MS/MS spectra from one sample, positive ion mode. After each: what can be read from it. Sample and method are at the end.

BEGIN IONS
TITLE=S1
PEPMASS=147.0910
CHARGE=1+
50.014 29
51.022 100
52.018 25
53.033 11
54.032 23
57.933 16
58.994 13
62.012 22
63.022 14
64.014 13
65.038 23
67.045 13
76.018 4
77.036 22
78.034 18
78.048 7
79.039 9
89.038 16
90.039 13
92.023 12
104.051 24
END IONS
Ion C9H11N2+, likely [M+H]+ of C9H10N2; structure open. It comes off at 0.7 min.
Assigned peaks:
51.022 C4H3+ loss of C5H8N2
52.018 C3H2N+ loss of C6H9N
54.032 C3H4N+ loss of C6H7N
63.022 C5H3+ loss of C4H8N2
65.038 C5H5+ loss of C4H6N2
78.034 C5H4N+ loss of C4H7N
89.038 C7H5+ loss of C2H6N2
Candidates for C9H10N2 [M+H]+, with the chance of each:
Dimethylbenzimidazole, Cc1cc2nc[nH]c2cc1C (0.34)
Myosmine, c1cncc(C2=NCCC2)c1 (0.04)
not listed (0.62)

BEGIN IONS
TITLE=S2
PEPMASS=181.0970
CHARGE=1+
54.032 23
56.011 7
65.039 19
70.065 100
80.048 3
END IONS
The ion is C9H13N2O2+. It comes off at 0.6 min.
Assigned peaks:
56.011 C2H2NO+
65.039 C5H5+
70.065 C4H8N+

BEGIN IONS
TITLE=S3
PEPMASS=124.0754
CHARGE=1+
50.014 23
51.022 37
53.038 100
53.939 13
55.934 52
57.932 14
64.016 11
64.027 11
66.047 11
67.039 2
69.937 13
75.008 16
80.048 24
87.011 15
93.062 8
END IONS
Ion C7H10NO+, likely [M+H]+ of C7H9NO; structure open. It comes off at 0.6 min.
Assigned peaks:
51.022 C4H3+ loss of C3H7NO
53.038 C4H5+ loss of C3H5NO
64.016 C4H2N+ loss of C3H8O
80.048 C5H6N+ loss of C2H4O

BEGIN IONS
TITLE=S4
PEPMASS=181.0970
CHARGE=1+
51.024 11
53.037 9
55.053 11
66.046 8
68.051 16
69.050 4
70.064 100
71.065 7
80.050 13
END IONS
The ion is C9H13N2O2+. It comes off at 0.6 min.
Assigned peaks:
53.037 C4H5+
55.053 C4H7+
70.064 C4H8N+
80.050 C5H6N+

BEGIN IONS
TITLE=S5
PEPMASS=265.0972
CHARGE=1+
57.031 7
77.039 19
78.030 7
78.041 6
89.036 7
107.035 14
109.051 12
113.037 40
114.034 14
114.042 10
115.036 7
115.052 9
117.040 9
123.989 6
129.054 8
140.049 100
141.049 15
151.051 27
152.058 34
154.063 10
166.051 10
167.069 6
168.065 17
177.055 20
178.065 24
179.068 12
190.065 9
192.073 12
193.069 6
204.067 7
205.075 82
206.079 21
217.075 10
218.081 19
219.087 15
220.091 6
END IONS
Ion C16H13N2O2+, likely [M+H]+ of C16H12N2O2; structure open. It comes off at 1.2 min.
Assigned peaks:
77.039 C6H5+
113.037 C9H5+
140.049 C10H6N+
151.051 C7H7N2O2+
178.065 C13H8N+ loss of C3H5NO2
190.065 C14H8N+ loss of C2H5NO2
205.075 C14H9N2+ loss of C2H4O2
217.075 C15H9N2+ loss of CH4O2
Candidates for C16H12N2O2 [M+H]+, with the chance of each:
Perlolyrine, OCc1ccc(-c2nccc3c2[nH]c2ccccc23)o1 (0.21)
2-(1H-indolizino[8,7-b]indol-2-yl)acetic acid, O=C(O)CC1=Cn2ccc3c4ccccc4nc-3c2C1 (0.07)
[2-(9H-pyrido[3,4-b]indol-1-yl)furan-3-yl]methanol, OCc1ccoc1-c1nccc2c1[nH]c1ccccc12 (0.03)
not listed (0.69)

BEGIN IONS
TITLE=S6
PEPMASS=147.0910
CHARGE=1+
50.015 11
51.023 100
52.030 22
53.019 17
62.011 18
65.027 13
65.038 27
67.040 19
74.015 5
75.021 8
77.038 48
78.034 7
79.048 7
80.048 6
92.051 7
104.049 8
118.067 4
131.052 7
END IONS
Ion C9H11N2+, likely [M+H]+ of C9H10N2; structure open. It comes off at 0.7 min.
Assigned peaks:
51.023 C4H3+ loss of C5H8N2
65.038 C5H5+ loss of C4H6N2
77.038 C6H5+ loss of C3H6N2
78.034 C5H4N+ loss of C4H7N
80.048 C5H6N+ loss of C4H5N
104.049 C7H6N+ loss of C2H5N
Candidates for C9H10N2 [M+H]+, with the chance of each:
Dimethylbenzimidazole, Cc1cc2nc[nH]c2cc1C (0.50)
1,3-Dimethylpyrrolo[1,2-a]pyrazine, Cc1cn2cccc2c(C)n1 (0.06)
3,4-Dimethylpyrrolo[1,2-a]pyrazine, Cc1ncc2cccn2c1C (0.05)
not listed (0.39)

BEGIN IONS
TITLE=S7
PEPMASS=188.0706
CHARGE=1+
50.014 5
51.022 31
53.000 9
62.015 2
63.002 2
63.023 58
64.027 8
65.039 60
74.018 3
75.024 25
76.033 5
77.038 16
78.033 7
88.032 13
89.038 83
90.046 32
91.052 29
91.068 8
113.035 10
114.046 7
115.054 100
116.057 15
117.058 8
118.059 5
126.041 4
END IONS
The ion is C11H10NO2+. It comes off at 1.2 min.
Assigned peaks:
51.022 C4H3+
63.023 C5H3+
65.039 C5H5+
77.038 C6H5+
78.033 C5H4N+
89.038 C7H5+ loss of C4H5NO2
115.054 C9H7+ loss of C2H3NO2

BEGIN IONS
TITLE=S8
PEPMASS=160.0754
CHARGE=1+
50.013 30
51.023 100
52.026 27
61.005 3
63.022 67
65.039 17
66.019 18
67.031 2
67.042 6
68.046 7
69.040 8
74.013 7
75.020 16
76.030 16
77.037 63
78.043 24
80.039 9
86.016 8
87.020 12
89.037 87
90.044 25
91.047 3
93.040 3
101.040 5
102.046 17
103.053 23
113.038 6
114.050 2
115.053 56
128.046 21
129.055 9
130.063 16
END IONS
The ion is C10H10NO+. It comes off at 0.5 min.
Assigned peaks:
51.023 C4H3+
63.022 C5H3+ loss of C5H7NO
65.039 C5H5+ loss of C5H5NO
77.037 C6H5+ loss of C4H5NO
89.037 C7H5+ loss of C3H5NO
103.053 C8H7+ loss of C2H3NO
113.038 C9H5+ loss of CH5NO
115.053 C9H7+ loss of CH3NO

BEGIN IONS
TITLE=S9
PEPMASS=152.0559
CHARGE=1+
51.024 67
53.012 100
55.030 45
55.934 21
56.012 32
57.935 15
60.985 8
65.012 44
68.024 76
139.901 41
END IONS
The ion is C5H6N5O+. It comes off at 0.5 min.
Assigned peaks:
53.012 C2HN2+ loss of C3H5N3O
55.030 C2H3N2+ loss of C3H3N3O
65.012 C3HN2+ loss of C2H5N3O

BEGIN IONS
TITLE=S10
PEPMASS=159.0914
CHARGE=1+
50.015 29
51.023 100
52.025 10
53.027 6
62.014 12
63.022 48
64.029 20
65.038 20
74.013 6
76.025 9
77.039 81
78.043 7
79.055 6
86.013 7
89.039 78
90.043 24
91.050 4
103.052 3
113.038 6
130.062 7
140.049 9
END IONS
Ion C10H11N2+, likely [M+H]+ of C10H10N2; structure open. It comes off at 1.2 min.
Assigned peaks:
51.023 C4H3+
63.022 C5H3+ loss of C5H8N2
65.038 C5H5+ loss of C5H6N2
77.039 C6H5+ loss of C4H6N2
79.055 C6H7+ loss of C4H4N2
89.039 C7H5+ loss of C3H6N2
113.038 C9H5+ loss of CH6N2

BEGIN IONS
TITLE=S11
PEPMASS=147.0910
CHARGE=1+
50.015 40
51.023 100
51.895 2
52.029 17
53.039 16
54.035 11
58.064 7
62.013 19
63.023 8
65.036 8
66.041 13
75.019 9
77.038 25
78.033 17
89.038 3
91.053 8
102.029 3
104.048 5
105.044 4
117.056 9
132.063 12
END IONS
Ion C9H11N2+, likely [M+H]+ of C9H10N2; structure open. It comes off at 0.7 min.
Assigned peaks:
51.023 C4H3+ loss of C5H8N2
53.039 C4H5+ loss of C5H6N2
54.035 C3H4N+ loss of C6H7N
58.064 C3H8N+ loss of C6H3N
63.023 C5H3+ loss of C4H8N2
77.038 C6H5+ loss of C3H6N2
78.033 C5H4N+ loss of C4H7N
91.053 C7H7+ loss of C2H4N2
104.048 C7H6N+ loss of C2H5N
105.044 C6H5N2+ loss of C3H6
Candidates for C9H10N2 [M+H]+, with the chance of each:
Dimethylbenzimidazole, Cc1cc2nc[nH]c2cc1C (0.34)
1,3-Dimethylpyrrolo[1,2-a]pyrazine, Cc1cn2cccc2c(C)n1 (0.05)
3,4-Dimethylpyrrolo[1,2-a]pyrazine, Cc1ncc2cccn2c1C (0.03)
not listed (0.58)

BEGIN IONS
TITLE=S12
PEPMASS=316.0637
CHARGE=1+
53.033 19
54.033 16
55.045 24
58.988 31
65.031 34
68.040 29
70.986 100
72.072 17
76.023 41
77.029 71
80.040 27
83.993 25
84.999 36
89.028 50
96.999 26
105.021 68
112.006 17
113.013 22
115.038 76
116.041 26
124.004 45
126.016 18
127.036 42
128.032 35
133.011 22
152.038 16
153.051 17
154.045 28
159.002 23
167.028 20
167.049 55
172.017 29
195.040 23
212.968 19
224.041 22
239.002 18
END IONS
Unknown. It comes off at 1.1 min.

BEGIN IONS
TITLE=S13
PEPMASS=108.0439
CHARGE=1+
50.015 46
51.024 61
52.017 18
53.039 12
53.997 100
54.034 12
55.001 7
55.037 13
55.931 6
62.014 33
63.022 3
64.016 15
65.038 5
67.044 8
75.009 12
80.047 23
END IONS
Tentative composition C6H6NO+. It comes off at 0.3 min.
Assigned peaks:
51.024 C4H3+ loss of C2H3NO
52.017 C3H2N+ loss of C3H4O
53.039 C4H5+ loss of C2HNO
53.997 C2NO+ loss of C4H6
54.034 C3H4N+ loss of C3H2O
64.016 C4H2N+ loss of C2H4O
65.038 C5H5+ loss of HNCO

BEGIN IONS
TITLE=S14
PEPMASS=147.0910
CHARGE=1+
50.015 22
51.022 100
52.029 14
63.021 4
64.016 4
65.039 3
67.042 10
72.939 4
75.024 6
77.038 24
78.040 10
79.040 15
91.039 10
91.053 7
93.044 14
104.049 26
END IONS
The ion is C9H11N2+. It comes off at 0.7 min.
Assigned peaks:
51.022 C4H3+ loss of C5H8N2
77.038 C6H5+ loss of C3H6N2
91.053 C7H7+ loss of C2H4N2
93.044 C5H5N2+ loss of C4H6
104.049 C7H6N+ loss of C2H5N

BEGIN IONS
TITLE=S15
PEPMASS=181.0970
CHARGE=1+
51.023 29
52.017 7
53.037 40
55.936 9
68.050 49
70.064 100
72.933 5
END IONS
The ion is C9H13N2O2+. It comes off at 0.6 min.
Assigned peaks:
51.023 C4H3+
52.017 C3H2N+
53.037 C4H5+
68.050 C4H6N+
70.064 C4H8N+

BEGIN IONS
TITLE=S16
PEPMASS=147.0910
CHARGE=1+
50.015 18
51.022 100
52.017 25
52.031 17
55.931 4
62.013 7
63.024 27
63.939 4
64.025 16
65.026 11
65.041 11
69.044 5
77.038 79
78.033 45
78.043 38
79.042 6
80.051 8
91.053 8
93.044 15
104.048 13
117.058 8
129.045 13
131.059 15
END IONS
Ion C9H11N2+, likely [M+H]+ of C9H10N2; structure open. It comes off at 0.7 min.
Assigned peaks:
51.022 C4H3+ loss of C5H8N2
52.017 C3H2N+ loss of C6H9N
63.024 C5H3+ loss of C4H8N2
69.044 C3H5N2+ loss of C6H6
77.038 C6H5+ loss of C3H6N2
78.033 C5H4N+ loss of C4H7N
91.053 C7H7+ loss of C2H4N2
93.044 C5H5N2+ loss of C4H6
104.048 C7H6N+ loss of C2H5N
131.059 C8H7N2+ loss of CH4
Candidates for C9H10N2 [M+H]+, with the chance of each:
Dimethylbenzimidazole, Cc1cc2nc[nH]c2cc1C (0.18)
not listed (0.82)

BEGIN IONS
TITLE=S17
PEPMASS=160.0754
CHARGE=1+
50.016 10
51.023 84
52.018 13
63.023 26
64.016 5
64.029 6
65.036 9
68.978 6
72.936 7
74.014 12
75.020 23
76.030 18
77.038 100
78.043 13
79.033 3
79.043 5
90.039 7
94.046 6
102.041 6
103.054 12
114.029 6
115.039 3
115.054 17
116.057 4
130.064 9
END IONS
The ion is C10H10NO+. It comes off at 0.6 min.
Assigned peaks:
51.023 C4H3+
52.018 C3H2N+
63.023 C5H3+ loss of C5H7NO
64.016 C4H2N+ loss of C6H8O
77.038 C6H5+ loss of C4H5NO
103.054 C8H7+ loss of C2H3NO
115.054 C9H7+ loss of CH3NO
130.064 C9H8N+ loss of CH2O

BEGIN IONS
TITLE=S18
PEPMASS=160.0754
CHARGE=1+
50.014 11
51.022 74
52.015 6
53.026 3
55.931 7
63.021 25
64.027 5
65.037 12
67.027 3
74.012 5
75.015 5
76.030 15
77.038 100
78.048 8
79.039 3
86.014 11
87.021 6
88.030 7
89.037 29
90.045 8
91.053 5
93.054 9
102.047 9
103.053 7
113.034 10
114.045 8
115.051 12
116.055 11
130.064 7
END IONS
The ion is C10H10NO+. It comes off at 0.5 min.
Assigned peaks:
51.022 C4H3+
63.021 C5H3+ loss of C5H7NO
65.037 C5H5+ loss of C5H5NO
77.038 C6H5+ loss of C4H5NO
89.037 C7H5+ loss of C3H5NO
91.053 C7H7+ loss of C3H3NO
103.053 C8H7+ loss of C2H3NO
130.064 C9H8N+ loss of CH2O

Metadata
Sample origin: Antarctic bacteria
Mass spectrometer: Agilent QTOF
Treatment: lipopolysaccharide (LPS)
Medium: YES
Dataset: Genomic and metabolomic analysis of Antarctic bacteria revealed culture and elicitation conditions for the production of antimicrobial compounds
Tags: Metabolome, Antarctic, Bacteria
